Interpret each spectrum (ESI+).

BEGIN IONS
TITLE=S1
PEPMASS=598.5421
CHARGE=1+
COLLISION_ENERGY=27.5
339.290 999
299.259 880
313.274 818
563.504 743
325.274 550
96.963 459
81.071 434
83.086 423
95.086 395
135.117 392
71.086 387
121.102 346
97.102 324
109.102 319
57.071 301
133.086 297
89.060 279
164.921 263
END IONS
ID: diacylglycerol; DG 33:1; C36H68O5; [M+NH4]+. Observed at 769 s.
Peaks:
  57.071 C4H9+
  71.086 C5H11+
  81.071 C6H9+
  83.086 C6H11+
  95.086 C7H11+
  97.102 C7H13+
  109.102 C8H13+
  299.259 C18H35O3+
  325.274 C20H37O3+
  563.504 C36H67O4+ (H2O + NH3 lost)

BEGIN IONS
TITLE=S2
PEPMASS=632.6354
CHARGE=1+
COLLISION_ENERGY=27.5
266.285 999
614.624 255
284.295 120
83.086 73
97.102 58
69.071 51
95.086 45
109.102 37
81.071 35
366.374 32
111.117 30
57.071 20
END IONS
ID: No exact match. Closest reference: Cer 42:1;O2 ([M+H]+ 650.6446), shifted by -18.0106 (-H2O). (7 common, 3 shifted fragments) That gives C42H82NO2+. The formula is firmer than the structure. Observed at 892 s.
Peaks:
  95.086 C7H11+
  97.102 C7H13+
  109.102 C8H13+
  111.117 C8H15+
  266.285 C18H36N+
  284.295 C18H38NO+
  366.374 C24H48NO+
  614.624 C42H80NO+ (H2O lost)

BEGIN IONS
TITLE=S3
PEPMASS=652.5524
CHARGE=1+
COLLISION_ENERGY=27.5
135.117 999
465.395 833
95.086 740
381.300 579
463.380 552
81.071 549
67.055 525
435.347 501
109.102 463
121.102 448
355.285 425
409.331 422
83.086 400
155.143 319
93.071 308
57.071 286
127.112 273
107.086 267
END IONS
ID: triacylglycerol; TG 36:2; C39H70O6; [M+NH4]+. Observed at 745 s.
Peaks:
  57.071 C4H9+
  67.055 C5H7+
  81.071 C6H9+
  83.086 C6H11+
  93.071 C7H9+
  95.086 C7H11+
  107.086 C8H11+
  109.102 C8H13+
  127.112 C8H15O+
  155.143 C10H19O+
  463.380 C29H51O4+
  465.395 C29H53O4+

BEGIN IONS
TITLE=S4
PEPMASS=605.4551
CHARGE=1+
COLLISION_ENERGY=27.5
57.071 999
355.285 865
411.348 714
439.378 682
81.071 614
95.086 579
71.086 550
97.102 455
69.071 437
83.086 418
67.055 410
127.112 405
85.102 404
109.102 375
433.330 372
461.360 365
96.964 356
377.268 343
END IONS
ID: Ion formula probably C35H66KO5+. Observed at 729 s.
Peaks:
  57.071 C4H9+
  67.055 C5H7+
  69.071 C5H9+
  71.086 C5H11+
  81.071 C6H9+
  83.086 C6H11+
  85.102 C6H13+
  95.086 C7H11+
  97.102 C7H13+
  109.102 C8H13+
  127.112 C8H15O+
  411.348 C25H47O4+

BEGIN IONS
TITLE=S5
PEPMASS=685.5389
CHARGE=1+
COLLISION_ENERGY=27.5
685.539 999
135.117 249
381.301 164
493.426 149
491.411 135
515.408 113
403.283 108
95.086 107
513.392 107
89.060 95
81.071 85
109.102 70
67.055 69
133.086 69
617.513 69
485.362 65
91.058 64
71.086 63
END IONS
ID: C41H74NaO6+; most likely C41H74O6 as [M+Na]+. No structure assigned. (p = 0.92). Observed at 826 s.
Peaks:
  67.055 C5H7+
  71.086 C5H11+
  81.071 C6H9+
  95.086 C7H11+
  109.102 C8H13+
  381.301 C23H41O4+
  403.283 C23H40NaO4+
  485.362 C29H50NaO4+
  513.392 C31H54NaO4+
  515.408 C31H56NaO4+
  617.513 C37H70NaO5+ (C4H4O lost)
  685.539 C41H74NaO6+ precursor

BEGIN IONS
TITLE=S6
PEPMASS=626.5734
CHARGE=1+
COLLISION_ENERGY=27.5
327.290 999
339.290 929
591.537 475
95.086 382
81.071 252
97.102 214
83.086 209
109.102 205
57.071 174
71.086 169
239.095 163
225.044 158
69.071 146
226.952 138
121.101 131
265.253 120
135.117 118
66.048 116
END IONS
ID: diacylglycerol; DG 17:0_18:1; C38H72O5; [M+NH4]+. Observed at 830 s.
Peaks:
  57.071 C4H9+
  69.071 C5H9+
  71.086 C5H11+
  81.071 C6H9+
  83.086 C6H11+
  95.086 C7H11+
  97.102 C7H13+
  109.102 C8H13+
  265.253 C18H33O+
  327.290 C20H39O3+
  339.290 C21H39O3+
  591.537 C38H71O4+ (H2O + NH3 lost)

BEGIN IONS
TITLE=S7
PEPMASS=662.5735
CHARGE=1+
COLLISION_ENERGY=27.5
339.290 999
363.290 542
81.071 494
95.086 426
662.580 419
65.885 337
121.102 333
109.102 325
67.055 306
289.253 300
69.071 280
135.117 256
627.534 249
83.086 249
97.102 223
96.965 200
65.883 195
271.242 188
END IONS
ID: DG 18:1_20:3, C41H72O5, [M+NH4]+; diacylglycerol by its class-specific fragments. Observed at 753 s.
Peaks:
  67.055 C5H7+
  69.071 C5H9+
  81.071 C6H9+
  83.086 C6H11+
  95.086 C7H11+
  97.102 C7H13+
  109.102 C8H13+
  271.242 C20H31+
  289.253 C20H33O+
  339.290 C21H39O3+
  363.290 C23H39O3+
  662.580 C41H76NO5+ precursor

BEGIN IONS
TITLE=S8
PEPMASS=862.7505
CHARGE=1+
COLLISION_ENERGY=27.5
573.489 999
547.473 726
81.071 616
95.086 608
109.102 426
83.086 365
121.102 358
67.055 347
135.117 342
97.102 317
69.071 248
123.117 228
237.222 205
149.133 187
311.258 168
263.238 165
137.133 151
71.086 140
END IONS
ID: Ion formula probably C53H100NO7+. Observed at 891 s.
Peaks:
  67.055 C5H7+
  69.071 C5H9+
  71.086 C5H11+
  81.071 C6H9+
  83.086 C6H11+
  95.086 C7H11+
  97.102 C7H13+
  109.102 C8H13+
  237.222 C16H29O+
  263.238 C18H31O+
  547.473 C35H63O4+
  573.489 C37H65O4+

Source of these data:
Sample origin: Homo sapiens
Acquired on: Thermo Q Exactive Orbitrap
Extract: hexane phase (neutral lipids)
Clinical group: healthy
Material: adipose tissue
Run details: chromatography: Reversed phase; Thermo Accucore C18 (150 x 2.1mm,2.6um); sample source: Gluteal WAT; extraction phase: HEX
Data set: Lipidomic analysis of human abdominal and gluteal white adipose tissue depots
